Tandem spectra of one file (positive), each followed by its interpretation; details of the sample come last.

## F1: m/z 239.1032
70.0654/2
86.0966/1
91.0543/2 "C7H7+ benzyl/tropylium"
119.0493/5 "C8H7O+"
120.0810/1
123.0441/7 "C7H7O2+"
136.0758/100 "C8H10NO+ tyrosine immonium"
147.0441/6 "C9H7O2+ loss of C2H8N2O2"
165.0547/48 "C9H9O3+ (*C(Cc1ccc(O)cc1)C(=O)O)"
182.0813/63 "C9H12NO3+ loss of C2H3NO"
193.0972/38 "C10H13N2O2+ loss of CH2O2"
239.1027/5 "C11H15N2O4+ precursor"
Result: C11H14N2O4, seen as [M+H]+. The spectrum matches Gly-Tyr, NCC(O)=NC(Cc1ccc(O)cc1)C(=O)O (MSI level 2). Regioisomers cannot be ruled out by MS2. RT = 56 s

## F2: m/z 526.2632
69.0703/1
70.0655/2
84.0446/2
86.0965/26 "C5H12N+"
110.0713/100 "C5H8N3+"
138.0663/3
141.0658/1
156.0769/5 "C6H10N3O2+"
166.0611/2
169.0607/5 "C7H9N2O3+"
181.1084/3
187.0714/4 "C7H11N2O4+"
209.1034/14 "C9H13N4O2+"
223.1557/1
227.1140/37 "C9H15N4O3+"
251.1503/2
391.2090/2
409.2202/1
419.2040/2
437.2147/2
508.2514/4
526.2623/5 "C22H36N7O8+ precursor"
Result: C22H36N7O8+; most likely C22H35N7O8 as [M+H]+. No structure assigned. RT = 59 s.
Candidates for C22H35N7O8 [M+H]+, with the chance of each: CCC(C)C(NC(=O)CNC(=O)C(N)CCC(=O)O)C(=O)NC(Cc1cnc[nH]1)C(=O)NC(C)C(=O)O (in silico) 0.14 | CC(C)CC(NC(=O)CNC(=O)C(N)CCC(=O)O)C(=O)NC(Cc1cnc[nH]1)C(=O)NC(C)C(=O)O 0.08 | none of these 0.78

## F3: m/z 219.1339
60.0449/100 "C2H6NO+"
72.0811/4 "C4H10N+"
74.0604/2 "C3H8NO+"
86.0965/64 "C5H12N+"
87.0554/6 "C3H7N2O+"
128.1070/3 "C7H14NO+ loss of C2H5NO3"
132.1020/89 "C6H14NO2+ loss of C3H5NO2"
171.0764/1
173.1286/50 "C8H17N2O2+ loss of CH2O2"
201.1234/9 "C9H17N2O3+ loss of H2O"
219.1341/18 "C9H19N2O4+ precursor"
Result: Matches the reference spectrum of Serylleucine. Formula C9H18N2O4, ion [M+H]+, structure CC(C)CC(NC(=O)C(N)CO)C(=O)O. Stereochemistry is not determined. RT = 59 s

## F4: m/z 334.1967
70.0654/6 "C4H8N+"
72.0811/4
74.0603/12 "C3H8NO+"
84.0809/4 "C5H10N+"
86.0965/53 "C5H12N+"
101.0710/13 "C4H9N2O+"
120.0656/6 "C4H10NO3+"
132.1018/5 "C6H14NO2+"
142.1228/9 "C8H16NO+"
143.1179/5 "C7H15N2O+"
157.0609/5 "C6H9N2O3+"
173.1286/4
175.0716/4 "C6H11N2O4+"
185.0921/7 "C8H13N2O3+"
187.1442/100 "C9H19N2O2+"
201.1234/8 "C9H17N2O3+"
203.0664/4
203.1033/4
215.1392/30 "C10H19N2O3+"
221.1134/3
298.1761/3
316.1867/5 "C14H26N3O5+ loss of H2O"
Result: C14H28N3O6+; most likely C14H27N3O6 as [M+H]+. No structure assigned. RT = 59 s.
Candidates for C14H27N3O6 [M+H]+, with the chance of each: Thr-Leu-Thr, CC(C)CC(NC(=O)C(N)C(C)O)C(=O)NC(C(=O)O)C(C)O 0.19 | Thr-Ile-Thr, CCC(C)C(NC(=O)C(N)C(C)O)C(=O)NC(C(=O)O)C(C)O 0.11 | none of these 0.70

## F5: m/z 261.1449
69.0702/2
70.0655/5 "C4H8N+"
72.0811/2
84.0445/54 "C4H6NO+"
84.0809/2
86.0965/100 "C5H12N+"
87.0998/4
101.0710/2
102.0550/13 "C4H8NO2+"
110.0714/2
129.0659/14 "C5H9N2O2+"
129.1022/2
132.1020/65 "C6H14NO2+"
133.1056/2
141.0659/5 "C6H9N2O2+"
143.1178/4
144.1216/5
148.0605/6 "C5H10NO4+"
197.1285/86 "C10H17N2O2+ loss of CH2O2 + H2O"
225.1234/6 "C11H17N2O3+ loss of 2 H2O"
243.1341/56 "C11H19N2O4+ loss of H2O"
261.1460/2 "C11H21N2O5+ precursor"
Result: C11H21N2O5+; most likely C11H20N2O5 as [M+H]+. No structure assigned. RT = 60 s.
Candidates for C11H20N2O5 [M+H]+, with the chance of each: Glu-Leu, CC(C)CC(NC(=O)C(N)CCC(=O)O)C(=O)O 0.19 | glutamylisoleucine, CCC(C)C(NC(=O)C(N)CCC(=O)O)C(=O)O 0.10 | none of these 0.71

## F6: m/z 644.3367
60.0561/15
68.0498/10 "C4H6N+"
70.0655/100 "C4H8N+"
86.0602/94 "C4H8NO+"
86.0966/49 "C5H12N+"
102.0550/11 "C4H8NO2+"
112.0869/14 "C5H10N3+"
115.0866/20 "C5H11N2O+"
116.0707/25 "C5H10NO2+"
129.1022/11 "C6H13N2O+"
143.0816/33 "C6H11N2O2+"
143.1180/46 "C7H15N2O+"
158.0926/29 "C6H12N3O2+"
171.0766/60 "C7H11N2O3+"
175.1191/74 "C6H15N4O2+"
187.0718/11
226.1189/11 "C10H16N3O3+"
244.1655/11 "C11H22N3O3+"
300.1197/20
330.1120/10
457.2028/18
644.3351/17 "C26H46N9O10+ precursor"
Result: C26H46N9O10+; most likely C26H45N9O10 as [M+H]+. No structure assigned. RT = 61 s

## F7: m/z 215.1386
55.0548/3 "C4H7+"
70.0655/16 "C4H8N+ pyrrolinium (proline/pyrrolidine immonium)"
72.0811/51 "C4H10N+ valine immonium"
86.0965/7 "C5H12N+"
102.0550/3
116.0706/100 "C5H10NO2+ (*N1CCCC1C(=O)O)"
127.0867/1 "C6H11N2O+ loss of C4H8O2"
169.1335/2
197.0924/1
215.1392/13 "C10H19N2O3+ precursor"
Result: [M+H]+ of Valylproline (C10H18N2O3); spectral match. CC(C)C(N)C(=O)N1CCCC1C(=O)O Possibly an in-source product of F4. RT = 62 s

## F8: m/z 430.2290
70.0655/25 "C4H8N+"
72.0810/6 "C4H10N+"
84.0445/6 "C4H6NO+"
84.0809/12 "C5H10N+"
86.0602/43 "C4H8NO+"
86.0966/56 "C5H12N+"
127.0867/9 "C6H11N2O+"
129.1023/21 "C6H13N2O+"
130.0500/25 "C5H8NO3+"
143.0815/37 "C6H11N2O2+"
143.1178/6 "C7H15N2O+"
147.0765/53 "C5H11N2O3+"
155.0817/8 "C7H11N2O2+"
171.0765/100 "C7H11N2O3+"
187.1078/9 "C8H15N2O3+"
244.1292/7 "C10H18N3O4+"
256.1657/5 "C12H22N3O3+"
260.1243/9 "C10H18N3O5+"
260.1608/14 "C11H22N3O4+"
284.1608/24 "C13H22N3O4+"
302.1714/14 "C13H24N3O5+"
430.2299/22 "C18H32N5O7+ precursor"
Result: C18H32N5O7+; most likely C18H31N5O7 as [M+H]+. No structure assigned. RT = 63 s

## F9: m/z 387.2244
70.0655/100 "C4H8N+"
72.0811/20 "C4H10N+"
84.0445/7 "C4H6NO+"
84.0810/9 "C5H10N+"
86.0965/34 "C5H12N+"
102.0550/7 "C4H8NO2+"
127.0864/6 "C6H11N2O+"
129.1024/8 "C6H13N2O+"
169.0969/7 "C8H13N2O2+"
173.1285/10 "C8H17N2O2+"
175.1194/12 "C6H15N4O2+"
183.1492/9 "C10H19N2O+"
187.1078/44 "C8H15N2O3+"
203.1026/7 "C8H15N2O4+"
215.1390/6 "C10H19N2O3+"
229.1548/30 "C11H21N2O3+"
231.0979/8 "C9H15N2O5+"
239.1507/9 "C11H19N4O2+"
253.1664/5 "C12H21N4O2+"
257.1610/6 "C11H21N4O3+"
274.1875/28
288.2030/20
Result: C17H31N4O6+; most likely C17H30N4O6 as [M+H]+. No structure assigned. RT = 63 s

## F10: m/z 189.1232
72.0810/2
86.0602/4 "C4H8NO+"
86.0966/100 "C5H12N+"
132.1020/63 "C6H14NO2+ loss of C2H3NO"
143.1180/42 "C7H15N2O+ loss of CH2O2"
147.0636/4
189.1237/3 "C8H17N2O3+ precursor"
Result: Composition C8H17N2O3+; not identified further. Likely class: Carboxylic acids and derivatives. RT = 63 s

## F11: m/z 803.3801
67.9343/3
70.0656/26 "C4H8N+"
72.0810/4 "C4H10N+"
84.0810/100 "C5H10N+"
101.1074/4 "C5H13N2+"
113.1072/4 "C6H13N2+"
129.1020/17 "C6H13N2O+"
183.1487/5 "C10H19N2O+"
185.0918/6 "C8H13N2O3+"
187.1073/5 "C8H15N2O3+"
190.9032/3
230.1500/4
235.0931/6
240.1346/8 "C11H18N3O3+"
258.1457/7
332.1461/7
339.9922/4
373.1712/4
377.4114/4
Result: Composition C33H55N8O15+; not identified further. RT = 64 s

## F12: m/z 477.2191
56.0500/5 "C3H6N+"
70.0655/12 "C4H8N+"
72.0811/17 "C4H10N+"
74.0603/25 "C3H8NO+"
84.0445/20 "C4H6NO+"
86.0965/10 "C5H12N+"
101.0710/10 "C4H9N2O+"
102.0550/19 "C4H8NO2+"
118.0863/25 "C5H12NO2+"
140.0707/36 "C7H10NO2+"
168.0657/20 "C8H10NO3+"
183.1129/50 "C9H15N2O2+"
185.0921/14 "C8H13N2O3+"
203.1026/77 "C8H15N2O4+"
211.1079/6 "C10H15N2O3+"
213.0870/6 "C9H13N2O4+"
229.1185/100 "C10H17N2O4+"
229.1556/6 "C11H21N2O3+"
231.0977/62 "C9H15N2O5+"
241.0824/5 "C10H13N2O5+"
247.1292/16 "C10H19N2O5+"
360.1400/12 "C14H22N3O8+"
Result: C19H33N4O10+; most likely C19H32N4O10 as [M+H]+. No structure assigned. RT = 65 s.
Candidates for C19H32N4O10 [M+H]+, with the chance of each: CC(C)C(NC(=O)C(CCC(=O)O)NC(=O)C(CCC(=O)O)NC(=O)C(N)C(C)O)C(=O)O (in silico) 0.16 | none of these 0.84

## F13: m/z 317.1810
70.0655/36 "C4H8N+"
72.0811/27 "C4H10N+"
84.0809/19 "C5H10N+"
86.0965/100 "C5H12N+"
87.0554/13 "C3H7N2O+"
101.0710/11 "C4H9N2O+"
115.0504/18 "C4H7N2O2+"
120.0809/18 "C8H10N+"
129.0660/13 "C5H9N2O2+"
129.1023/21 "C6H13N2O+"
132.1020/45 "C6H14NO2+"
141.0659/55 "C6H9N2O2+"
143.1179/33 "C7H15N2O+"
147.0763/14 "C5H11N2O3+"
158.0922/10 "C6H12N3O2+"
169.0609/25 "C7H9N2O3+"
186.0872/65 "C7H12N3O3+"
189.1234/16 "C8H17N2O3+"
203.1391/19 "C9H19N2O3+"
246.1450/9 "C10H20N3O4+ loss of C3H5NO"
254.1498/23 "C12H20N3O3+ loss of CH5NO2"
317.1834/8 "C13H25N4O5+ precursor"
Result: C13H25N4O5+; most likely C13H24N4O5 as [M+H]+. No structure assigned. RT = 65 s

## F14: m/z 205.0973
118.0651/8 "C8H8N+ loss of C3H5NO2"
130.0651/1 "C9H8N+ loss of C2H5NO2"
132.0807/5 "C9H10N+ loss of C2H3NO2"
142.0650/1 "C10H8N+ loss of CH5NO2"
144.0808/12 "C10H10N+ loss of CH3NO2"
146.0600/79 "C9H8NO+ loss of C2H5NO"
159.0917/8 "C10H11N2+ loss of CH2O2"
170.0600/4 "C11H8NO+ loss of H2O + NH3"
188.0706/100 "C11H10NO2+ loss of NH3"
205.0972/1 "C11H13N2O2+ precursor"
Result: Neutral formula C11H12N2O2 ([M+H]+); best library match Tryptophan, SMILES c12ccccc1c(CC(N)C(=O)O)c[nH]2. The spectrum does not separate it from O=C(O)CNCc1c[nH]c2ccccc12. RT = 67 s

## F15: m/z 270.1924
60.0561/3
70.0654/7 "C4H8N+"
72.0811/1
86.0965/3 "C5H12N+"
98.0601/5 "C5H8NO+"
110.0713/1
112.0869/1
115.0866/1
127.0867/2
141.1023/1
155.0815/1
166.1228/2
175.1190/1
182.1651/3
183.1492/22 "C10H19N2O+ loss of C2H5N3O"
210.1603/3
211.1441/78 "C11H19N2O2+ loss of CH5N3"
225.1713/1
228.1707/1
229.1545/1
253.1660/14 "C12H21N4O2+ loss of NH3"
270.1925/100 "C12H24N5O2+ precursor"
Result: C12H24N5O2+; most likely C12H23N5O2 as [M+H]+. No structure assigned. RT = 67 s.
Candidates for C12H23N5O2 [M+H]+, with the chance of each: cyclo(L-Leu-Arg), CC(C)CC1NC(=O)C(CCCNC(=N)N)NC1=O 0.44 | CCC(C)C1NC(=O)C(CCCNC(=N)N)NC1=O (in silico) 0.07 | none of these 0.49

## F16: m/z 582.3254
70.0655/18 "C4H8N+"
84.0445/5 "C4H6NO+"
84.0809/23 "C5H10N+"
129.0658/4 "C5H9N2O2+"
129.1022/100 "C6H13N2O+"
169.1335/1
215.1392/16 "C10H19N2O3+"
222.1237/1
240.0989/1
240.1344/6 "C11H18N3O3+"
343.2354/1
368.1933/1
582.3244/3 "C26H44N7O8+ precursor"
Result: Composition C26H44N7O8+; not identified further. Likely class: Polypeptides. RT = 67 s

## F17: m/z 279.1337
70.0655/22 "C4H8N+ pyrrolinium (proline/pyrrolidine immonium)"
72.0811/2 "C4H10N+"
84.0445/1 "C4H6NO+"
84.0809/2 "C5H10N+"
86.0602/2
86.0966/3 "C5H12N+"
91.0543/3 "C7H7+ benzyl/tropylium"
104.0528/2
114.0550/4 "C5H8NO2+ (*N1CCCC1C(=O)O)"
116.0707/100 "C5H10NO2+ (*N1CCCC1C(=O)O)"
119.0492/6 "C8H7O+"
120.0809/7 "C8H10N+ phenylalanine immonium"
121.0648/2 "C8H9O+"
129.1023/2
132.0656/7
133.0318/2
136.0758/92 "C8H10NO+ tyrosine immonium"
147.0441/4 "C9H7O2+"
150.0584/2
262.1078/3 "C14H16NO4+ loss of NH3"
279.1340/18 "C14H19N2O4+ precursor"
Result: Putatively tyrosyl-proline (C14H18N2O4, [M+H]+): NC(Cc1ccc(O)cc1)C(=O)N1CCCC1C(=O)O. RT = 68 s

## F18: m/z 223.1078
120.0809/100 "C8H10N+ phenylalanine immonium"
131.0492/2 "C9H7O+ loss of C2H8N2O2"
149.0598/2 "C9H9O2+ (*C(Cc1ccccc1)C(=O)O)"
166.0864/58 "C9H12NO2+ (*NC(Cc1ccccc1)C(=O)O)"
177.1024/21 "C10H13N2O+ loss of CH2O2"
223.1082/3 "C11H15N2O3+ precursor"
Result: Glycyl-L-phenylalanine, C11H14N2O3, [M+H]+, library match (level 2). SMILES NCC(=O)NC(Cc1ccccc1)C(=O)O No standard was run, so an isomer is possible. RT = 69 s

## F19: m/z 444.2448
70.0655/45 "C4H8N+"
72.0811/2
84.0444/1
86.0602/2
86.0965/5 "C5H12N+"
87.0554/2
115.0865/1
129.1023/2
130.0499/9 "C5H8NO3+"
147.0764/35 "C5H11N2O3+"
171.0766/1
173.1286/14 "C8H17N2O2+"
201.1234/2
227.1028/8 "C10H15N2O4+"
244.1293/100 "C10H18N3O4+"
Result: C19H34N5O7+; most likely C19H33N5O7 as [M+H]+. No structure assigned. RT = 69 s

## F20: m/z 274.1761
55.0548/2
70.0655/5 "C4H8N+"
72.0811/49 "C4H10N+"
84.0810/1
86.0966/46 "C5H12N+"
87.0918/2
115.0867/100 "C5H11N2O+"
118.0862/6 "C5H12NO2+"
120.0809/3
129.1023/12 "C6H13N2O+"
132.1020/48 "C6H14NO2+"
143.0816/63 "C6H11N2O2+"
157.0973/9 "C7H13N2O2+"
157.1336/8 "C8H17N2O+"
175.1075/9 "C7H15N2O3+ loss of C5H9NO"
185.1279/2
195.9488/2
203.1392/21 "C9H19N2O3+ loss of C3H5NO"
211.1440/1
229.1545/1
274.1768/3 "C12H24N3O4+ precursor"
Result: C12H24N3O4+; most likely C12H23N3O4 as [M+H]+. No structure assigned. RT = 71 s

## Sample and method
MS platform: Q Exactive
Preparation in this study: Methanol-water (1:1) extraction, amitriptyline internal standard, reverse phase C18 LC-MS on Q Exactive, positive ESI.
Sample: run type: medium control; treatment: none (BHI only); medium: diluted BHI; time: 6 h; extract: methanol-water (1:1); setting: anaerobic; method: C18 reverse phase, positive ESI, Q Exactive
Data set: Bacteroides thetaiotaomicron
